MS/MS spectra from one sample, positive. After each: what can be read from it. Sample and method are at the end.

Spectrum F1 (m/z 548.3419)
BIG PEAKS (> 50 %): 231.2107 [C17H27+]. MID-SIZE PEAKS (10–50 %): 81.0700 [C6H9+], 91.0542 [C7H7+], 95.0855 [C7H11+], 105.0699 [C8H9+], 119.0855 [C9H11+], 133.1011 [C10H13+], 147.1168 [C11H15+], 161.1325 [C12H17+], 175.1481 [C13H19+]. SMALL PEAKS (≤ 10 %): 67.0545 [C5H7+], 69.0702 [C5H9+], 79.0544 [C6H7+], 93.0698 [C7H9+], 109.1012 [C8H13+], 121.1012, 189.1637 [C14H21+], 232.2140.
Result: Best ion formula, uncertain: C27H50NO10+. Retention time: 7.0 min.

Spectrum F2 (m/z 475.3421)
BIG PEAKS (> 50 %): 165.0910 [C10H13O2+]. MID-SIZE PEAKS (10–50 %): 57.0703 [C4H9+], 81.0700 [C6H9+], 89.0597, 93.0699 [C7H9+], 95.0855 [C7H11+], 107.0856 [C8H11+], 109.1012 [C8H13+], 121.1012, 135.1168 [C10H15+], 147.1168 [C11H15+], 149.0962 [C10H13O+], 149.1326 [C11H17+], 161.1325 [C12H17+], 203.1064 [C13H15O2+], 205.1224 [C13H17O2+], 277.2159 [C18H29O2+], 439.3188 [C29H43O3+ (loss of 2 H2O)].
Result: Composition C29H47O5+; not identified further. Class: Prenol lipids. Retention time: 6.3 min.

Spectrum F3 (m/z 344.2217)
BIG PEAKS (> 50 %): 86.0965 [C5H12N+], 135.0440 [C8H7O2+], 344.2223 [precursor]. MID-SIZE PEAKS (10–50 %): 84.0809 [C5H10N+ tetrahydropyridinium (piperidine type)], 98.0964 [C6H12N+], 112.0757 [C6H10NO+], 222.1853 [C14H24NO+]. SMALL PEAKS (≤ 10 %): 69.0702 [C5H9+], 136.0475, 154.1229 [C9H16NO+].
Result: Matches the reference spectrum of Piperolein B. Formula C21H29NO3, ion [M+H]+, structure O=C(CCCCCCC=Cc1ccc2c(c1)OCO2)N1CCCCC1. (Organoheterocyclic compounds / Benzodioxoles). Retention time: 6.6 min.

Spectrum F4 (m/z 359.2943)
BIG PEAKS (> 50 %): 81.0700 [C6H9+], 95.0855 [C7H11+], 109.1012 [C8H13+], 121.1011, 135.1167 [C10H15+], 149.1325 [C11H17+], 359.2946 [precursor]. MID-SIZE PEAKS (10–50 %): 67.0545 [C5H7+], 93.0699 [C7H9+], 107.0855 [C8H11+], 123.1167 [C9H15+], 163.1481 [C12H19+], 177.1636 [C13H21+], 189.1637 [C14H21+], 195.1379 [C12H19O2+], 249.1848 [C16H25O2+], 323.2727 [C24H35+ (loss of 2 H2O)], 341.2843 [C24H37O+ (loss of H2O)].
Result: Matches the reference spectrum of Lithocholic acid. Formula C24H40O3, ion [M+H-H2O]+, structure CC(CCC(=O)O)C1CCC2C3CCC4CC(O)CCC4(C)C3CCC12C. Class: Steroids and steroid derivatives. Retention time: 6.7 min.

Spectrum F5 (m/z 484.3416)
BIG PEAKS (> 50 %): 89.0598, 110.0600 [C6H8NO+], 155.0104, 339.2684 [C24H35O+], 448.3208 [C30H42NO2+ (loss of 2 H2O)]. MID-SIZE PEAKS (10–50 %): 81.0700 [C6H9+], 95.0855 [C7H11+], 98.9842, 107.0855 [C8H11+], 109.1012 [C8H13+], 121.1012, 133.0860, 135.1169 [C10H15+], 147.1169 [C11H15+], 161.1326 [C12H17+], 192.1017 [C11H14NO2+], 215.1797 [C16H23+], 321.2570 [C24H33+].
Result: C30H46NO4+; most likely C30H45NO4 as [M+H]+. No structure assigned. Class: Steroids and steroid derivatives. Retention time: 6.4 min.
Ranked candidates for C30H45NO4 [M+H]+: 0.13 CC(CCC(=O)Nc1ccccc1O)C1CCC2C3CCC4CC(O)CCC4(C)C3CC(O)C12C (in silico) | 0.87 something else

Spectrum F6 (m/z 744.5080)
BIG PEAKS (> 50 %): 255.2317 [C16H31O2+]. MID-SIZE PEAKS (10–50 %): 89.0597 [C4H9O2+], 103.0389 [C4H7O3+]. SMALL PEAKS (≤ 10 %): 57.0703, 71.0858, 87.0441 [C4H7O2+], 133.0859 [C6H13O3+], 256.2350.
Result: C36H74NO14+; most likely C36H70O14 as [M+NH4]+. No structure assigned. Retention time: 7.3 min.
Ranked candidates for C36H70O14 [M+NH4]+: 0.16 CCCCCCCCCCCCCC(=O)OCCOCCOCCOCCOCCOCCOCCOCCOCCOCCOCC(=O)O (in silico) | 0.84 something else

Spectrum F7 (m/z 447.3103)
BIG PEAKS (> 50 %): 145.1012 [C11H13+], 309.2569 [C23H33+], 355.2632 [C24H35O2+ (loss of C3H8O3)]. MID-SIZE PEAKS (10–50 %): 81.0700 [C6H9+], 89.0597, 95.0855 [C7H11+], 107.0855 [C8H11+], 109.1012 [C8H13+], 133.0859, 147.1168 [C11H15+], 149.0961 [C10H13O+], 149.1325 [C11H17+], 199.1482 [C15H19+], 215.1792 [C16H23+], 245.1537 [C16H21O2+], 323.2577, 324.2606, 337.2523 [C24H33O+].
Result: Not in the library, but it fragments like 12-Ketolithocholic acid (CC(CCC(=O)O)C1CCC2C3CCC4CC(O)CCC4(C)C3CC(=O)C12C) offset by +56.0262 = +C3H4O. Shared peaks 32, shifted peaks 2. So [M+H]+ of C27H42O5. The formula is firmer than the structure. Retention time: 6.8 min.

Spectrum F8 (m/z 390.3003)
BIG PEAKS (> 50 %): 130.0863 [C6H12NO2+], 149.0234 [C8H5O3+]. MID-SIZE PEAKS (10–50 %): 57.0704 [C4H9+], 67.0545 [C5H7+], 71.0859 [C5H11+], 74.0239 [C2H4NO2+], 81.0701 [C6H9+], 93.0699 [C7H9+], 95.0856 [C7H11+], 107.0855 [C8H11+], 109.1009 [C8H13+], 121.1013, 135.1166 [C10H15+], 147.1167 [C11H15+], 149.1326 [C11H17+], 173.1328 [C13H17+], 243.2115 [C18H27+], 261.2209 [C18H29O+].
Result: C24H40NO3+; most likely C24H39NO3 as [M+H]+. No structure assigned. Retention time: 7.4 min.

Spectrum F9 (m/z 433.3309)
BIG PEAKS (> 50 %): 255.2106 [C19H27+], 273.2210 [C19H29O+]. MID-SIZE PEAKS (10–50 %): 67.0545 [C5H7+], 81.0700 [C6H9+], 89.0597, 93.0699 [C7H9+], 95.0855 [C7H11+], 107.0855 [C8H11+], 109.1012 [C8H13+], 121.1011, 133.1012 [C10H13+], 135.1168 [C10H15+], 147.1168 [C11H15+], 161.1325 [C12H17+], 177.1638, 217.1952, 274.2243, 415.3206.
Result: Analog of Tigogenin (CC1CCC2(OC1)OC1CC3C4CCC5CC(O)CCC5(C)C4CCC3(C)C1C2C); mass difference +15.9949, +O. (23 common, 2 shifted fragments) Likely C27H44O4, observed as [M+H]+. Treat the relationship as a lead only. Retention time: 6.2 min.

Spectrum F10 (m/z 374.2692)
BIG PEAKS (> 50 %): 123.0440 [C7H7O2+], 374.2691 [precursor]. MID-SIZE PEAKS (10–50 %): 74.0967 [C4H12N+], 81.0700 [C6H9+], 95.0855 [C7H11+], 107.0855 [C8H11+], 121.1012, 149.0598 [C9H9O2+], 163.0754 [C10H11O2+], 177.1638 [C13H21+], 301.1792 [C19H25O3+ (loss of C4H11N)]. SMALL PEAKS (≤ 10 %): 57.0703 [C4H9+], 67.0546 [C5H7+], 81.0336 [C5H5O+], 93.0699 [C7H9+], 107.0491 [C7H7O+], 109.1012 [C8H13+], 135.1168 [C10H15+].
Result: C23H36NO3+; most likely C23H35NO3 as [M+H]+. No structure assigned. Class: Phenols. Retention time: 6.2 min.
Ranked candidates for C23H35NO3 [M+H]+: 0.20 CC(C)CNC(=O)C=CC=CCCCCCCCCc1ccc(O)c(O)c1 (in silico) | 0.80 something else

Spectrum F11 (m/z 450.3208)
BIG PEAKS (> 50 %): 309.2568 [C23H33+], 355.2631 [C24H35O2+ (loss of C2H9NO3)]. MID-SIZE PEAKS (10–50 %): 145.1011 [C11H13+], 149.1325 [C11H17+], 310.2603, 337.2520 [C24H33O+], 415.2839 [C26H39O4+ (loss of H2O + NH3)]. SMALL PEAKS (≤ 10 %): 107.0854 [C8H11+], 109.1011 [C8H13+], 121.1011, 147.1167 [C11H15+], 161.1324 [C12H17+], 199.1479 [C15H19+], 201.1635 [C15H21+], 215.1795 [C16H23+], 245.1532 [C16H21O2+], 319.2416 [C24H31+], 356.2665.
Result: Composition C26H44NO5+; not identified further. Class: Steroids and steroid derivatives. Retention time: 6.4 min.

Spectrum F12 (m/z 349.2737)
BIG PEAKS (> 50 %): 179.1430 [C12H19O+], 349.2738 [precursor]. MID-SIZE PEAKS (10–50 %): 123.0804 [C8H11O+], 293.2105 [C18H29O3+ (loss of C4H8)]. SMALL PEAKS (≤ 10 %): 67.0545, 69.0702 [C5H9+], 71.0857, 81.0700 [C6H9+], 93.0698, 95.0855 [C7H11+], 107.0855 [C8H11+], 109.0648 [C7H9O+], 109.1012, 119.0855, 121.1011, 133.1011, 180.1463, 331.2631 [C22H35O2+ (loss of H2O)].
Result: C22H37O3+; most likely C22H36O3 as [M+H]+. No structure assigned. Retention time: 6.9 min.
Ranked candidates for C22H36O3 [M+H]+: 0.53 12,15-Epoxy-13,14-dimethyleicosa-10,12,14-trienoic acid, CCCCCc1oc(C=CCCCCCCCCC(=O)O)c(C)c1C | 0.47 something else

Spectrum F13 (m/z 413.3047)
BIG PEAKS (> 50 %): 395.2945 [C27H39O2+ (loss of H2O)], 413.3052 [precursor]. MID-SIZE PEAKS (10–50 %): 81.0700 [C6H9+], 95.0855 [C7H11+], 97.1012 [C7H13+], 107.0854 [C8H11+], 109.1011 [C8H13+], 119.0855 [C9H11+], 121.1011, 133.1011 [C10H13+], 145.1011 [C11H13+], 147.1167 [C11H15+], 157.1012 [C12H13+], 159.1168 [C12H15+], 161.1325 [C12H17+], 253.1947 [C19H25+], 269.1895 [C19H25O+], 377.2840 [C27H37O+ (loss of 2 H2O)].
Result: Composition C27H41O3+; not identified further. Class: Steroids and steroid derivatives. Retention time: 6.4 min.

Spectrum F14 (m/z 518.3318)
BIG PEAKS (> 50 %): 95.0855 [C7H11+], 133.1012 [C10H13+], 147.1168 [C11H15+], 203.1796 [C15H23+], 243.2106 [C18H27+], 261.2211 [C18H29O+]. MID-SIZE PEAKS (10–50 %): 81.0700 [C6H9+], 93.0699 [C7H9+], 109.1012 [C8H13+], 119.0855 [C9H11+], 121.1012, 135.1168 [C10H15+], 145.1012 [C11H13+], 149.1326 [C11H17+], 159.1169 [C12H15+], 161.1325 [C12H17+], 187.1482 [C14H19+], 321.2421 [C20H33O3+].
Result: C26H48NO9+; most likely C26H44O9 as [M+NH4]+. No structure assigned. Retention time: 6.3 min.

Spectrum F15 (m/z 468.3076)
BIG PEAKS (> 50 %): 327.2890 [C20H39O3+]. MID-SIZE PEAKS (10–50 %): 57.0703 [C4H9+], 62.0604 [C2H8NO+], 71.0858 [C5H11+], 81.0699 [C6H9+], 89.0597 [C4H9O2+], 95.0855 [C7H11+], 109.1012 [C8H13+], 296.2941 [C19H38NO+], 347.2190, 353.1572, 407.2395. SMALL PEAKS (≤ 10 %): 69.0702 [C5H9+], 83.0857 [C6H11+], 97.1012 [C7H13+], 155.0104 [C3H8O5P+], 293.1352, 328.2929.
Result: lysophosphatidylethanolamine; LPE 17:0; C22H46NO7P; [M+H]+. Retention time: 6.4 min.

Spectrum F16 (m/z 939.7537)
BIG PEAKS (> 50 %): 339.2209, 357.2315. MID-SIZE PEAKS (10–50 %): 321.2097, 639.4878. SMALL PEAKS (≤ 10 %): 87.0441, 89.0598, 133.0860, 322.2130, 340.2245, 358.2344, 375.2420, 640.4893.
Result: Not annotated. Retention time: 6.9 min.

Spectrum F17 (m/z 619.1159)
BIG PEAKS (> 50 %): 89.0597 [C4H9O2+], 619.1164 [precursor]. MID-SIZE PEAKS (10–50 %): 57.0704 [C4H9+], 59.0496 [C3H7O+], 67.0546 [C5H7+], 71.0859 [C5H11+], 73.0287 [C3H5O2+], 81.0701 [C6H9+], 85.1012 [C6H13+], 87.0442 [C4H7O2+], 95.0857 [C7H11+], 109.1012 [C8H13+], 121.0646 [C8H9O+], 121.1010, 131.0701 [C6H11O3+], 133.0859 [C6H13O3+], 177.1125 [C8H17O4+]. SMALL PEAKS (≤ 10 %): 215.1272 [C11H19O4+].
Result: Ion C17H31O24+; neutral C17H30O24, RDBE 3; structure open. Retention time: 7.4 min.

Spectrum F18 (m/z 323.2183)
BIG PEAKS (> 50 %): 323.2178 [precursor]. MID-SIZE PEAKS (10–50 %): 69.0702 [C5H9+], 81.0700 [C6H9+], 95.0854 [C7H11+], 263.1976 [C15H28NaO2+ (loss of C2H4O2)]. SMALL PEAKS (≤ 10 %): 56.9651, 57.0703 [C4H9+], 67.0544 [C5H7+], 83.0856 [C6H11+], 93.0696 [C7H9+], 97.1008 [C7H13+], 97.9911, 109.1010 [C8H13+], 121.1008, 123.1164 [C9H15+], 135.1163 [C10H15+], 242.1596, 292.1921.
Result: C17H32NaO4+; most likely C17H32O4 as [M+Na]+. No structure assigned. Retention time: 7.2 min.

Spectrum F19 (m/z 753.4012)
BIG PEAKS (> 50 %): 67.0546 [C5H7+], 79.0544 [C6H7+], 81.0700 [C6H9+], 89.0597, 91.0542 [C7H7+], 93.0699 [C7H9+], 95.0856 [C7H11+], 107.0855 [C8H11+], 119.0855 [C9H11+], 121.1012, 133.1011 [C10H13+], 147.1168 [C11H15+], 753.4047 [precursor]. MID-SIZE PEAKS (10–50 %): 105.0699 [C8H9+], 109.1012 [C8H13+], 131.0856 [C10H11+], 159.1169 [C12H15+], 453.2964.
Result: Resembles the [M+H]+ spectrum of 3-Ara-28-Glc-Bayogenin (CC1(C)CCC2(C(=O)OC3OC(CO)C(O)C(O)C3O)CCC3(C)C(=CCC4C5(C)CC(O)C(OC6OCC(O)C(O)C6O)C(C)(CO)C5CCC43C)C2C1, m/z 783.4525); the precursor differs by -C2H6. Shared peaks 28, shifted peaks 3. So [M+H]+ of C39H60O14. The link is tentative. Retention time: 7.1 min.

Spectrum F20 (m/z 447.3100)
BIG PEAKS (> 50 %): 273.2209 [C19H29O+]. MID-SIZE PEAKS (10–50 %): 147.1167 [C11H15+], 161.1325 [C12H17+], 255.2105 [C19H27+]. SMALL PEAKS (≤ 10 %): 81.0700 [C6H9+], 95.0855 [C7H11+], 99.0440 [C5H7O2+], 107.0855 [C8H11+], 109.1012, 121.1011, 133.1011 [C10H13+], 135.1167 [C10H15+], 145.1011 [C11H13+], 149.0961 [C10H13O+], 159.1168 [C12H15+], 173.1324 [C13H17+], 274.2241, 447.3065 [precursor].
Result: Composition C27H43O5+; not identified further. Retention time: 6.3 min.

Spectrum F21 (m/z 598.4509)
BIG PEAKS (> 50 %): 57.0340 [C3H5O+]. MID-SIZE PEAKS (10–50 %): 59.0496 [C3H7O+], 89.0597 [C4H9O2+], 99.0804 [C6H11O+], 115.0753 [C6H11O2+], 157.1224 [C9H17O2+]. SMALL PEAKS (≤ 10 %): 57.0703 [C4H9+], 71.0858 [C5H11+], 81.0700 [C6H9+], 85.1012, 87.0441 [C4H7O2+], 97.0648 [C6H9O+], 101.0961 [C6H13O+], 117.0910 [C6H13O2+], 133.0859 [C6H13O3+], 215.1635, 281.2472 [C18H33O2+], 447.3469.
Result: C30H64NO10+; most likely C30H60O10 as [M+NH4]+. No structure assigned. Class: Organooxygen compounds. Retention time: 6.2 min.
Ranked candidates for C30H60O10 [M+NH4]+: 0.18 C=CCOCC(C)OCC(C)OCC(C)OCC(C)OCC(C)OCC(C)OCC(C)OCC(C)OCC(C)O (in silico) | 0.05 C=CCOC(C)COC(C)COC(C)COC(C)COC(C)COC(C)COC(C)COC(C)COC(C)CO (in silico) | 0.77 something else

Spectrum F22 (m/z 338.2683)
BIG PEAKS (> 50 %): 338.2688 [precursor]. MID-SIZE PEAKS (10–50 %): 60.0448 [C2H6NO+], 67.0546 [C5H7+], 81.0700 [C6H9+], 95.0855 [C7H11+], 109.1012 [C8H13+], 296.2578 [C18H34NO2+ (loss of C2H2O)]. SMALL PEAKS (≤ 10 %): 69.0702 [C5H9+], 93.0698 [C7H9+], 100.1120 [C6H14N+], 121.1012, 123.1168 [C9H15+], 135.1168 [C10H15+], 238.1802 [C14H24NO2+], 261.2210 [C18H29O+ (loss of C2H7NO2)], 278.2473 [C18H32NO+ (loss of C2H4O2)], 279.2305 [C18H31O2+ (loss of C2H5NO)], 320.2581 [C20H34NO2+ (loss of H2O)].
Result: Composition C20H36NO3+; not identified further. Retention time: 6.7 min.

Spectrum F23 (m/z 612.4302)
BIG PEAKS (> 50 %): 143.1067 [C8H15O2+], 171.1380 [C10H19O2+]. MID-SIZE PEAKS (10–50 %): 59.0496 [C3H7O+]. SMALL PEAKS (≤ 10 %): 57.0703 [C4H9+], 71.0858 [C5H11+], 87.0441 [C4H7O2+], 89.0597 [C4H9O2+], 99.0804, 115.0753, 115.1118 [C7H15O+], 117.0912, 133.0860, 144.1100, 172.1415, 173.1537 [C10H21O2+], 447.3451.
Result: C30H62NO11+; most likely C30H58O11 as [M+NH4]+. No structure assigned. Class: Fatty Acyls. Retention time: 7.0 min.
Ranked candidates for C30H58O11 [M+NH4]+: 0.23 CCCCCC(=O)OCCOCCOCCOCCOCCOCCOCCOCCOC(=O)C(CC)CCCC | 0.20 CCCCCCCC(=O)OCCOCCOCCOCCOCCOCCOCCOCCOC(=O)CCCCC | 0.57 something else

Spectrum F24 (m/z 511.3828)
BIG PEAKS (> 50 %): 89.0598 [C4H9O2+]. MID-SIZE PEAKS (10–50 %): 57.0704 [C4H9+], 71.0858 [C5H11+], 85.1013 [C6H13+], 133.0859 [C6H13O3+], 339.2896. SMALL PEAKS (≤ 10 %): 67.0546, 69.0702, 73.0651 [C4H9O+], 81.0700 [C6H9+], 83.0857 [C6H11+], 87.0441 [C4H7O2+], 95.0856 [C7H11+], 117.0911 [C6H13O2+], 121.1012, 155.0104, 177.1123 [C8H17O4+], 447.3474.
Result: C26H55O9+; most likely C26H54O9 as [M+H]+. No structure assigned. Retention time: 6.2 min.
Ranked candidates for C26H54O9 [M+H]+: 0.43 CCCCCCCCCCOCCOCCOCCOCCOCCOCCOCCOCCO | 0.57 something else

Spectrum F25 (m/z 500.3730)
BIG PEAKS (> 50 %): 500.3736 [precursor]. MID-SIZE PEAKS (10–50 %): 70.0654 [C4H8N+], 81.0700 [C6H9+], 95.0855 [C7H11+], 112.1120 [C7H14N+], 482.3629 [C31H48NO3+ (loss of H2O)]. SMALL PEAKS (≤ 10 %): 67.0545 [C5H7+], 93.0699 [C7H9+], 100.1120 [C6H14N+], 107.0855 [C8H11+], 109.1012 [C8H13+], 119.0855 [C9H11+], 121.1011, 133.1010 [C10H13+], 147.1168 [C11H15+], 161.1326 [C12H17+], 255.2321 [C16H31O2+], 465.3363 [C31H45O3+ (loss of H2O + NH3)].
Result: Composition C31H50NO4+; not identified further. Retention time: 7.1 min.

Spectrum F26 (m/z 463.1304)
BIG PEAKS (> 50 %): 223.0639, 225.0431, 299.0610. MID-SIZE PEAKS (10–50 %): 73.0471, 91.0574 [C4H11S+], 167.0555, 227.0223, 285.0094, 355.0701. SMALL PEAKS (≤ 10 %): 149.0449, 165.0909 [C10H13O2+], 224.0646, 226.0432, 255.2317, 281.0503, 283.0303, 297.0819, 300.0618.
Result: Composition C23H22F3N2O3S+; not identified further. Retention time: 7.4 min.

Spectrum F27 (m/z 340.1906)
BIG PEAKS (> 50 %): 112.0757 [C6H10NO+], 131.0491 [C9H7O+], 179.1304 [C11H17NO+•], 340.1909 [precursor]. MID-SIZE PEAKS (10–50 %): 69.0702 [C5H9+], 84.0808 [C5H10N+], 86.0965 [C5H12N+], 138.0913 [C8H12NO+], 161.0598 [C10H9O2+], 164.1070 [C10H14NO+]. SMALL PEAKS (≤ 10 %): 85.0886, 103.0542 [C8H7+], 135.0439 [C8H7O2+], 151.0995, 178.1226, 180.1337, 227.1066 [C15H15O2+], 255.1016.
Result: Composition C21H26NO3+; not identified further. Class: Benzodioxoles. Retention time: 6.3 min.

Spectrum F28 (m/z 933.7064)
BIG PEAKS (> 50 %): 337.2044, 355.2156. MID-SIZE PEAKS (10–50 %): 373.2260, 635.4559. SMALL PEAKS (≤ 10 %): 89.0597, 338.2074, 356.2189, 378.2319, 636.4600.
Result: Not annotated. Retention time: 7.0 min.

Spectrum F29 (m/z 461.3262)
BIG PEAKS (> 50 %): 145.1012 [C11H13+], 255.2319 [C16H31O2+], 309.2570 [C23H33+], 355.2634 [C24H35O2+]. MID-SIZE PEAKS (10–50 %): 81.0700 [C6H9+], 89.0598, 95.0855 [C7H11+], 107.0855 [C8H11+], 109.1012 [C8H13+], 121.1012, 133.0860, 135.1168 [C10H15+], 147.1169 [C11H15+], 149.1326 [C11H17+], 165.0911 [C10H13O2+], 199.1481 [C15H19+], 245.1536 [C16H21O2+], 337.2522.
Result: C28H45O5+; most likely C28H44O5 as [M+H]+. No structure assigned. Class: Steroids and steroid derivatives. Retention time: 7.2 min.
Ranked candidates: 0.12 CC(CCC(=O)OCCOCCO)C1CCC2C3CCC4CC(O)CCC4(C)C3CC(=O)C12C as [M+H-H2O]+ (in silico) | 0.10 CCOC(=O)C1CCC2(C)C(CCC3C2CC(=O)C2(C)C(C(C)CCC(=O)OC)CCC32)C1 as [M+H]+ | 0.09 CC(CCC(=O)OCC=CCO)C1CCC2C3CCC4CC(O)CCC4(C)C3CC(=O)C12C as [M+H]+ | 0.03 CCOC(=O)CCC(C)C1CCC2C3CCC4CC(OC(C)=O)CCC4(C)C3CC(=O)C12C as [M+H]+ | 0.66 something else

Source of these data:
Source: Homo sapiens
Mass spectrometer: Q Exactive
Study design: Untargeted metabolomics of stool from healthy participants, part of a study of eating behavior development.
Material: stool
Extract: ethanol-water (9:1)
Method: C18 RP-UHPLC, Q Exactive, positive mode
Clinical group: healthy
Dataset: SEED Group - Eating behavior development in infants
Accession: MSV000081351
